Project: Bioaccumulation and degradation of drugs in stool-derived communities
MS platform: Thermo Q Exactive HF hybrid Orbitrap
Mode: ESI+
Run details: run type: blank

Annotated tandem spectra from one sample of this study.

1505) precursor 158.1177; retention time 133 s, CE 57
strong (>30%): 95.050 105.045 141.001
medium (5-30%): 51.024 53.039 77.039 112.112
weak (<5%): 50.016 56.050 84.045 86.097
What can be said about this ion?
Ion formula C8H16NO2+; adduct and structure open. (p = 0.98).
Assigned peaks: 51.024: C4H3+; 53.039: C4H5+; 77.039: C6H5+ loss of C2H11NO2; 95.050: C6H7O+ loss of C2H9NO; 112.112: C7H14N+ loss of CH2O2

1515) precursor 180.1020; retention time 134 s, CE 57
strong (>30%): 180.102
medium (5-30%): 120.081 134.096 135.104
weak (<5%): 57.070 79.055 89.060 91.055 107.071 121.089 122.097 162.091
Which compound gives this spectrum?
Ion formula C10H14NO2+; adduct and structure open. (p = 1.00).
Chance of each structure for C10H14NO2 [M]+: 30% 2-(2,4,6-trimethylpyridin-1-ium-1-yl)acetic acid, Cc1cc(C)[n+](CC(=O)O)c(C)c1; 70% something else
Assigned peaks: 57.070: C4H9+; 79.055: C6H7+; 91.055: C7H7+ loss of C3H7NO2; 120.081: C8H10N+ loss of C2H4O2; 121.089: C8H11N+•; 122.097: C8H12N+ loss of C2H2O2; 134.096: C9H12N+ loss of CH2O2; 135.104: C9H13N+•; 162.091: C10H12NO+ loss of H2O; 180.102: C10H14NO2+ (precursor)

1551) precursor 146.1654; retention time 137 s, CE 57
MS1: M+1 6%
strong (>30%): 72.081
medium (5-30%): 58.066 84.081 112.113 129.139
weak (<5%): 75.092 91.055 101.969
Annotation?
Level 2: spermidine | C7H19N3 | [M+H]+ | NCCCCNCCCN.
Assigned peaks: 58.066: C3H8N+ loss of C4H12N2; 72.081: C4H10N+ loss of C3H10N2; 75.092: C3H11N2+ loss of C4H9N; 129.139: C7H17N2+ loss of NH3

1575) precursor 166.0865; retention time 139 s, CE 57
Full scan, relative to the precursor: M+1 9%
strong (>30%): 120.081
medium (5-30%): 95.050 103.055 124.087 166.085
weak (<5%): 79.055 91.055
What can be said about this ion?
[M+H]+ of Phenylalanine (C9H11NO2); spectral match. NC(Cc1ccccc1)C(=O)O.
Assigned peaks: 79.055: C6H7+ loss of C3H5NO2; 91.055: C7H7+ loss of C2H5NO2; 95.050: C6H7O+ loss of C3H5NO; 103.055: C8H7+ loss of CH5NO2; 120.081: C8H10N+ loss of CH2O2; 166.085: C9H12NO2+ (precursor)

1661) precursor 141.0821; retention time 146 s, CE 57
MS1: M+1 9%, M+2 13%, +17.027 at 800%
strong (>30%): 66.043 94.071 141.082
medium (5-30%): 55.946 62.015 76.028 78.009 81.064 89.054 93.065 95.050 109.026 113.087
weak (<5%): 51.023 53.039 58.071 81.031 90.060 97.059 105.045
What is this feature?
No annotation.

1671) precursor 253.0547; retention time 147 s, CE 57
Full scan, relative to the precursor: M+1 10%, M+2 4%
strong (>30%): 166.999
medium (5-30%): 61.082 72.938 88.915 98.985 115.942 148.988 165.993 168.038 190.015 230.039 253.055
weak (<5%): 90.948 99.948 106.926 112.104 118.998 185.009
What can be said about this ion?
Not annotated.

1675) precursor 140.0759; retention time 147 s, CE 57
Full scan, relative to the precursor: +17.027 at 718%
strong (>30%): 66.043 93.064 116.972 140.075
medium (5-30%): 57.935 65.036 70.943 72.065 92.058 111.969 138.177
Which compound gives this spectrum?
Unknown.

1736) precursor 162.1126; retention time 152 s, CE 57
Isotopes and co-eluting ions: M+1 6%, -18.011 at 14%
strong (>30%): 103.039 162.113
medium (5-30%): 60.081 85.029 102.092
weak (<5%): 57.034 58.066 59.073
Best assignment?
Ion formula C7H16NO3+; adduct and structure open. Likely class: Organonitrogen compounds. (p = 1.00).
Assigned peaks: 57.034: C3H5O+; 58.066: C3H8N+; 60.081: C3H10N+; 85.029: C4H5O2+ loss of C3H11NO; 102.092: C5H12NO+ loss of C2H4O2; 103.039: C4H7O3+ loss of C3H9N; 162.113: C7H16NO3+ (precursor)

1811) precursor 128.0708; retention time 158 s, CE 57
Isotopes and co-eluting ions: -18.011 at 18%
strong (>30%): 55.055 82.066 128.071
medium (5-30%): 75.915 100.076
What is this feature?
Ion formula C6H10NO2+; adduct and structure open. (p = 1.00).
Chance of each structure: 31% O=C(O)C1=NCCCC1 as [M+H]+; 7% Isoguvacine, O=C(O)C1=CCNCC1 as [M+H]+; 4% O=C(O)C1CCC(O)CN1 as [M+H-H2O]+; 4% 4-Methylene-proline, C=C1CNC(C(=O)O)C1 as [M+H]+; 54% something else
Assigned peaks: 55.055: C4H7+ loss of C2H3NO2; 82.066: C5H8N+ loss of CH2O2; 100.076: C5H10NO+ loss of CO; 128.071: C6H10NO2+ (precursor)

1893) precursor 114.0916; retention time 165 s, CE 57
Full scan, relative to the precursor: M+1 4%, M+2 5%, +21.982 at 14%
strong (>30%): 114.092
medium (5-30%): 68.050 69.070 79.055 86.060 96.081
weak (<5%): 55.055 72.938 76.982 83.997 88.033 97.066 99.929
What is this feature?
Ion formula C6H12NO+; adduct and structure open. (p = 1.00).
Assigned peaks: 55.055: C4H7+ loss of C2H5NO; 68.050: C4H6N+ loss of C2H6O; 69.070: C5H9+ loss of CH3NO; 79.055: C6H7+ loss of H2O + NH3; 86.060: C4H8NO+ loss of C2H4; 96.081: C6H10N+ loss of H2O; 97.066: C6H9O+ loss of NH3; 114.092: C6H12NO+ (precursor)

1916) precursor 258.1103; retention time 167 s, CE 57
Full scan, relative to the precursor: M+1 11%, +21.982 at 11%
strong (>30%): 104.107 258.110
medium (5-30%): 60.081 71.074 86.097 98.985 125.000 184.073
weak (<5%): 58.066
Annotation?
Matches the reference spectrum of Glycero-3-phosphocholine. Formula C8H20NO6P, ion [M+H]+, structure C[N+](C)(C)CCOP(=O)([O-])OCC(O)CO.
Assigned peaks: 58.066: C3H8N+; 60.081: C3H10N+; 86.097: C5H12N+; 98.985: H4O4P+; 104.107: C5H14NO+; 125.000: C2H6O4P+; 258.110: C8H21NO6P+ (precursor)

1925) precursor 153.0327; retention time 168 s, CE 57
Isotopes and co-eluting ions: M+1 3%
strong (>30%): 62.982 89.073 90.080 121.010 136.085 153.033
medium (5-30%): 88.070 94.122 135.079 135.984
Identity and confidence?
No confident match or formula.

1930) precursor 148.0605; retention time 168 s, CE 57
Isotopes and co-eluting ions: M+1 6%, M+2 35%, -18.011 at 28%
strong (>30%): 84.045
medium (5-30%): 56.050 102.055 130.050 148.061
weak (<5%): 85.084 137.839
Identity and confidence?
Best structure, with high confidence: glutamic acid, NC(CCC(=O)O)C(=O)O (C5H9NO4, [M+H]+). Likely class: Carboxylic acids and derivatives. (p = 0.93).
Chance of each structure for C5H9NO4 [M+H]+: 93% glutamic acid, NC(CCC(=O)O)C(=O)O; 7% something else
Assigned peaks: 56.050: C3H6N+ loss of C2H4O4; 84.045: C4H6NO+ loss of CH2O2 + H2O; 102.055: C4H8NO2+ loss of CH2O2; 130.050: C5H8NO3+ loss of H2O; 148.061: C5H10NO4+ (precursor)

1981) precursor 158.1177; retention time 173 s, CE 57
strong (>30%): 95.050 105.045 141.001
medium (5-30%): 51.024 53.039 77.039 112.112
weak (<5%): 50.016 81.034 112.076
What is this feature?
Ion formula C8H16NO2+; adduct and structure open. (p = 0.98).
Assigned peaks: 51.024: C4H3+; 53.039: C4H5+; 77.039: C6H5+ loss of C2H11NO2; 95.050: C6H7O+ loss of C2H9NO; 112.076: C6H10NO+ loss of C2H6O; 112.112: C7H14N+ loss of CH2O2

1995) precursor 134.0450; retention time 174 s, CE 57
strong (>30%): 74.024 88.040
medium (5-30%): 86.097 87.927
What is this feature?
Best structure, with high confidence: Aspartic acid, NC(CC(=O)O)C(=O)O (C4H7NO4, [M+H]+). Likely class: Carboxylic acids and derivatives. (p = 0.96).
Chance of each structure for C4H7NO4 [M+H]+: 96% Aspartic acid, NC(CC(=O)O)C(=O)O; 4% something else
Assigned peaks: 74.024: C2H4NO2+ loss of C2H4O2; 88.040: C3H6NO2+ loss of CH2O2

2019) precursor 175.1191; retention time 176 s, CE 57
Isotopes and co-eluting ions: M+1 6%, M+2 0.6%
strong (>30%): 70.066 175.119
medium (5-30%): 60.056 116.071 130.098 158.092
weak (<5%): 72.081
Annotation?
[M+H]+ of Arginine (C6H14N4O2); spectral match. OC(=O)C(N)CCCNC(=N)N.
Assigned peaks: 70.066: C4H8N+; 72.081: C4H10N+; 116.071: C5H10NO2+ loss of CH5N3; 130.098: C5H12N3O+ loss of CH3NO; 158.092: C6H12N3O2+ loss of NH3; 175.119: C6H15N4O2+ (precursor)

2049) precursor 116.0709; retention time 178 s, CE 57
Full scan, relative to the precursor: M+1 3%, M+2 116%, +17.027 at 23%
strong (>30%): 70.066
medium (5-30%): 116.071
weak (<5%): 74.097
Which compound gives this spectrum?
Ion formula C5H10NO2+; adduct and structure open. Likely class: Carboxylic acids and derivatives. May be an in-source fragment. (p = 0.92).
Assigned peaks: 70.066: C4H8N+ loss of CH2O2; 116.071: C5H10NO2+ (precursor)

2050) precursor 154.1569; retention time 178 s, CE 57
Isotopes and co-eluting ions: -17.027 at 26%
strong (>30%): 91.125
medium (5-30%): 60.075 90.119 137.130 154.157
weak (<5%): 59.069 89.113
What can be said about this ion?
Unknown.

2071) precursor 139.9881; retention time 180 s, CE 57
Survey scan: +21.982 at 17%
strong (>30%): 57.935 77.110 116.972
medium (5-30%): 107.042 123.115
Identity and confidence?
No confident match or formula.

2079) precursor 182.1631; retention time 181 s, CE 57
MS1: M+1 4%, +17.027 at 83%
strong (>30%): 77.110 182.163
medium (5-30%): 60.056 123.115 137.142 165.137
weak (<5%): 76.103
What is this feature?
Unknown.

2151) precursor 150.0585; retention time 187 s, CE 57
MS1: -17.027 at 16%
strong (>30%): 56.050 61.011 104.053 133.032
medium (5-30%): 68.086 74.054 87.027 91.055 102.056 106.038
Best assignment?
Methionine, C5H11NO2S, [M+H]+, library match (level 2). SMILES CSCCC(N)C(=O)O.
Assigned peaks: 56.050: C3H6N+ loss of C2H6O2S; 61.011: C2H5S+ loss of C3H7NO2; 87.027: C4H7S+ loss of CH5NO2; 102.056: C4H8NO2+ loss of CH4S; 104.053: C4H10NS+ loss of CH2O2; 133.032: C5H9O2S+ loss of NH3

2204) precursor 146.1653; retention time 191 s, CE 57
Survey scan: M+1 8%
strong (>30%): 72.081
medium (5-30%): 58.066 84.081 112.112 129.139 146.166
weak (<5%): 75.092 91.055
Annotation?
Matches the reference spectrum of spermidine. Formula C7H19N3, ion [M+H]+, structure C(CCCN)NCCCN.
Assigned peaks: 58.066: C3H8N+ loss of C4H12N2; 72.081: C4H10N+ loss of C3H10N2; 75.092: C3H11N2+ loss of C4H9N; 129.139: C7H17N2+ loss of NH3; 146.166: C7H20N3+ (precursor)

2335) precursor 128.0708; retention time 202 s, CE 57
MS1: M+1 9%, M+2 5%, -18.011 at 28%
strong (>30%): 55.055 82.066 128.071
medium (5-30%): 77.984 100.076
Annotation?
Ion formula C6H10NO2+; adduct and structure open. (p = 1.00).
Chance of each structure: 31% O=C(O)C1=NCCCC1 as [M+H]+; 7% Isoguvacine, O=C(O)C1=CCNCC1 as [M+H]+; 4% O=C(O)C1CCC(O)CN1 as [M+H-H2O]+; 4% 4-Methylene-proline, C=C1CNC(C(=O)O)C1 as [M+H]+; 54% something else
Assigned peaks: 55.055: C4H7+ loss of C2H3NO2; 82.066: C5H8N+ loss of CH2O2; 100.076: C5H10NO+ loss of CO; 128.071: C6H10NO2+ (precursor)

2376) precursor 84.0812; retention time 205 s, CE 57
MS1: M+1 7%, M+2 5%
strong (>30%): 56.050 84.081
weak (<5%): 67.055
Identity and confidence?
Ion formula C5H10N+; adduct and structure open. (p = 0.91).
Chance of each structure for C5H9N [M+H]+: 20% Pentanenitrile, CCCCC#N; 4% 2-methyl-3-methylideneazetidine, C=C1CNC1C; 76% something else
Assigned peaks: 56.050: C3H6N+ loss of C2H4; 67.055: C5H7+ loss of NH3; 84.081: C5H10N+ (precursor)

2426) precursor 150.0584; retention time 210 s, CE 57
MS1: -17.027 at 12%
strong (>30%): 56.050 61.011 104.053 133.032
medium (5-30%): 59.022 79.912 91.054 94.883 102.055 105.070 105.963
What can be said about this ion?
[M+H]+, C5H11NO2S, CSCCC(N)C(=O)O, Methionine [level 2].
Assigned peaks: 56.050: C3H6N+ loss of C2H6O2S; 61.011: C2H5S+ loss of C3H7NO2; 102.055: C4H8NO2+ loss of CH4S; 104.053: C4H10NS+ loss of CH2O2; 133.032: C5H9O2S+ loss of NH3

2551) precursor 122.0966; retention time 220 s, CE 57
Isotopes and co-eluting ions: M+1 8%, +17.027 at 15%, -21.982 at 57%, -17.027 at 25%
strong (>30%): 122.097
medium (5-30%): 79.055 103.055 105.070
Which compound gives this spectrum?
Ion formula C8H12N+; adduct and structure open. (p = 1.00).
Assigned peaks: 79.055: C6H7+ loss of C2H5N; 105.070: C8H9+ loss of NH3; 122.097: C8H12N+ (precursor)

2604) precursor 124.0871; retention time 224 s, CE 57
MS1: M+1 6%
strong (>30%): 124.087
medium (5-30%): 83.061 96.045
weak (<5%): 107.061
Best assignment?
Ion formula C6H10N3+; adduct and structure open. (p = 1.00).
Assigned peaks: 83.061: C4H7N2+ loss of C2H3N; 107.061: C6H7N2+ loss of NH3; 124.087: C6H10N3+ (precursor)
